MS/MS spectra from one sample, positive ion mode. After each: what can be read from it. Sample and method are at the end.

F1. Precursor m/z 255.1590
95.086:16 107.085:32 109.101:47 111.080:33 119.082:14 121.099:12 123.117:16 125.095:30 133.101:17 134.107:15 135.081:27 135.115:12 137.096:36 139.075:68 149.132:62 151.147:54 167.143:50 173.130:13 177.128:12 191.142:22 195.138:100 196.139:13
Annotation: Ion formula C14H23O4+; adduct and structure open. Observed at 4.0 min.

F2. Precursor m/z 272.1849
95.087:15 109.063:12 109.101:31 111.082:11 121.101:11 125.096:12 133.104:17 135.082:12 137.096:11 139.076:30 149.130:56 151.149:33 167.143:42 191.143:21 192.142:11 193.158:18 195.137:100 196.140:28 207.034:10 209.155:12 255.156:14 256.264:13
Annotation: Fragment formulas: 195.137 C12H19O2+, 167.143 C11H19O+, 109.101 C8H13+. Likely formula C14H22O4 ([M+NH4]+, ion C14H26NO4+). Observed at 4.0 min.

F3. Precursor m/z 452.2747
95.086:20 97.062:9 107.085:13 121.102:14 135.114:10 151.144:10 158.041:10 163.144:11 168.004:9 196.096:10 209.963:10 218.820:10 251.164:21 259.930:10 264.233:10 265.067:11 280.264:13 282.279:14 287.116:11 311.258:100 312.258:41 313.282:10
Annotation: [M+H]+ of LPE 16:1, C21H42NO7P (rule-based lipid annotation). Observed at 5.1 min.

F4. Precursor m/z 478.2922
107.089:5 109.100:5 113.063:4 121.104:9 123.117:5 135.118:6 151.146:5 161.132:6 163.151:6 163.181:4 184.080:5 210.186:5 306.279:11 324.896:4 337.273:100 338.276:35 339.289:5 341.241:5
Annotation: LPE 18:2, C23H44NO7P, [M+H]+; lysophosphatidylethanolamine by its class-specific fragments. Observed at 5.4 min.

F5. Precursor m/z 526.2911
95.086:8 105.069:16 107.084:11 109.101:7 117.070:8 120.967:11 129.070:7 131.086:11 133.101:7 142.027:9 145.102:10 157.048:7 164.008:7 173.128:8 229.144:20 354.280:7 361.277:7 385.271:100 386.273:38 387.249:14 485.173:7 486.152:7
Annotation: Assigned ions: 229.144 C12H21O4+, 133.101 C10H13+, 131.086 C10H11+, 117.070 C9H9+, 105.069 C8H9+, 95.086 C7H11+. Level 3: LPE 22:6 | C27H44NO7P | [M+H]+. Observed at 5.6 min.

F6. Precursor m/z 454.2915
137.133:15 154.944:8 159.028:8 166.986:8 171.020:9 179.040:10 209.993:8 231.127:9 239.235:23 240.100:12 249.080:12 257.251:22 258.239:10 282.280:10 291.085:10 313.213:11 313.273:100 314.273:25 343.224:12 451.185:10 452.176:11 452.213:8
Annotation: Ion formula C21H45NO7P+; adduct and structure open. Likely class: Glycerophospholipids. Observed at 5.7 min.

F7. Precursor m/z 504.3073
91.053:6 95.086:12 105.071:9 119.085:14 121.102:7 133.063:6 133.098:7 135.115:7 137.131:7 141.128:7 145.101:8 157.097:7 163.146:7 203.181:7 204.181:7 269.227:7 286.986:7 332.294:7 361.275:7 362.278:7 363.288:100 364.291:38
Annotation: lysophosphatidylethanolamine; LPE 20:3; C25H46NO7P; [M+H]+. Observed at 5.8 min.

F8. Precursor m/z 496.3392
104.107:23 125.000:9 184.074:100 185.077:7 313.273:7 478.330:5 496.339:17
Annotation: Main product ions: 478.330 C24H49NO6P+, 313.273 C19H37O3+, 125.000 C2H6O4P+, 104.107 C5H14NO+. Lipid: LPC 16:0 (C24H50NO7P, [M+H]+). The spectrum gives chain length, not branching or attachment site. Observed at 5.9 min.

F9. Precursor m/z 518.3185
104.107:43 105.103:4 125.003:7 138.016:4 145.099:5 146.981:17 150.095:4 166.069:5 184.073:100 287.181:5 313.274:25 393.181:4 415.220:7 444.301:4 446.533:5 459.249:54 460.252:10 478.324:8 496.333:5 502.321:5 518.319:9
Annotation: Ion formula C24H50NNaO7P+; adduct and structure open. Likely class: Glycerophospholipids. Observed at 5.9 min.

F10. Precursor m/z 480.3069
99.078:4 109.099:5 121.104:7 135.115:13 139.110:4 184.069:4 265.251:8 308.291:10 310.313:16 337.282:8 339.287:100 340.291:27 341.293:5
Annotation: Lipid: LPE 18:1 (C23H46NO7P, [M+H]+). Observed at 5.9 min.

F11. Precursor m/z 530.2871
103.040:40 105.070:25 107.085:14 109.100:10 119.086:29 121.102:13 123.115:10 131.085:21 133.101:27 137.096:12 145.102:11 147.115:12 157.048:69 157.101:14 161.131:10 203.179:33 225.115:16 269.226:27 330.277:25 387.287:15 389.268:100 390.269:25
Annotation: Fragment formulas: 389.268 C24H37O4+, 203.179 C15H23+, 157.048 C7H9O4+, 119.086 C9H11+. Likely formula C26H44NO8P ([M+H]+, ion C26H45NO8P+). Likely class: Glycerophospholipids. Observed at 6.0 min.
Possible structures for C26H44NO8P [M+H]+ (probability): CCCCCC=CCC=CCC=CCC=CCCCC(=O)OCC(COP(=O)(O)OCCN)OC=O (in silico): 0.07 | CCCCCC=CCC=CCC=CCC=CCCCC(=O)OC(COC=O)COP(=O)(O)OCCN (in silico): 0.06 | other: 0.87

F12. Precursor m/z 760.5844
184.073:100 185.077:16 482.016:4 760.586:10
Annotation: [M+H]+ of PC 34:1, C42H82NO8P (rule-based lipid annotation). Observed at 6.3 min.

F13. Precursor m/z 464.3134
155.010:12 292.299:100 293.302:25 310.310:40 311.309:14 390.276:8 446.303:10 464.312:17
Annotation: Level 3: C23H46NO6P | [M+H]+ | LPE O-18:2 or isomer. Class: ether lysophosphatidylethanolamine. Observed at 6.4 min.

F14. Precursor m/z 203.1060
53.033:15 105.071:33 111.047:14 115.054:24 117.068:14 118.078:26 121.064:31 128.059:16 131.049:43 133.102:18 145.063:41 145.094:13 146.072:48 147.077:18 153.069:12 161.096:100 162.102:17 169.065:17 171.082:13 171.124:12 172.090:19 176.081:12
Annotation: Ion formula C13H15O2+; adduct and structure open. Observed at 6.6 min.

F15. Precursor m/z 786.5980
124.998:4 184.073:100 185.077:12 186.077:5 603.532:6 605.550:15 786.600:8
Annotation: Fragments: 605.550 C39H73O4+, 603.532 C39H71O4+, 184.073 C5H15NO4P+. [M+H]+ of PC 36:2, C44H84NO8P (rule-based lipid annotation). Observed at 7.7 min.

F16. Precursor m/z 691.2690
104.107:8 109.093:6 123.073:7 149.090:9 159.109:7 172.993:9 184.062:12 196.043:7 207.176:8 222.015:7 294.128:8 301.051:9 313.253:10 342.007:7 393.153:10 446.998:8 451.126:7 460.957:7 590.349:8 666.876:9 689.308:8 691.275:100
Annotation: Fragments: 207.176 C11H24FO2+, 104.107 C5H14NO+. Formula C32H35FN10O7 ([M+H]+), rings plus double bonds: 20. No structure assigned. Observed at 10.2 min.

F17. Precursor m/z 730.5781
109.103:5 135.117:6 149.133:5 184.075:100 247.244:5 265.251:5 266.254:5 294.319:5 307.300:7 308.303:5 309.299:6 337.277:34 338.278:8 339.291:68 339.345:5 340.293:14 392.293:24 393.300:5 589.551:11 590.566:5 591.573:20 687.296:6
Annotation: Ion formula C41H81NO7P+; adduct and structure open. Likely class: Glycerophospholipids. Observed at 11.0 min.

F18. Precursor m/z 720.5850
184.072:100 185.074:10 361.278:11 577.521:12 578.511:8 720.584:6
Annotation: ether phosphatidylcholine; PC O-32:0; C40H82NO7P; [M+H]+. Observed at 12.3 min.

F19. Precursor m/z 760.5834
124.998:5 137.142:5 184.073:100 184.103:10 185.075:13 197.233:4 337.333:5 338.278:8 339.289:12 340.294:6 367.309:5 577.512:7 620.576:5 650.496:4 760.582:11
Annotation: Fragment formulas: 339.289 C21H39O3+, 184.073 C5H15NO4P+, 124.998 C2H6O4P+. Lipid: PC 34:1 (C42H82NO8P, [M+H]+). Observed at 13.0 min.

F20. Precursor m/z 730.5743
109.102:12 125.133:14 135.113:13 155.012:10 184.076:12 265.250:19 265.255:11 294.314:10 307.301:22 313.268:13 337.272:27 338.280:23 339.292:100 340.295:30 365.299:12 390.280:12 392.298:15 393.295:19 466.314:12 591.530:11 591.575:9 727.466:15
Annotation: Ion formula C41H81NO7P+; adduct and structure open. Likely class: Glycerophospholipids. Observed at 13.1 min.

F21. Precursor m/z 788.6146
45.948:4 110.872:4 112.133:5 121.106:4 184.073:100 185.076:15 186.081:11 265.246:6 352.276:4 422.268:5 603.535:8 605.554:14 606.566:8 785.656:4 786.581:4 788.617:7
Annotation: Level 3: PC 36:1 | C44H86NO8P | [M+H]+. Observed at 13.1 min.

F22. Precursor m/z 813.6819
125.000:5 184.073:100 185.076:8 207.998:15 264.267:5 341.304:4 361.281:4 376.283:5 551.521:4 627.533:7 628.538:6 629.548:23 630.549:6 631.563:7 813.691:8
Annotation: Level 3: SM 42:2;O2 | C47H93N2O6P | [M+H]+. Observed at 16.4 min.

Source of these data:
Sample origin: Homo sapiens
Instrument: maXis
Study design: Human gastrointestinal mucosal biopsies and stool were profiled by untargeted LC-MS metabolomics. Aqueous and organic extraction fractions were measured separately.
Sample metadata: method: organic extract, maXis; material: gastrointestinal mucosal biopsy or stool
Data set: Human dataset
Accession: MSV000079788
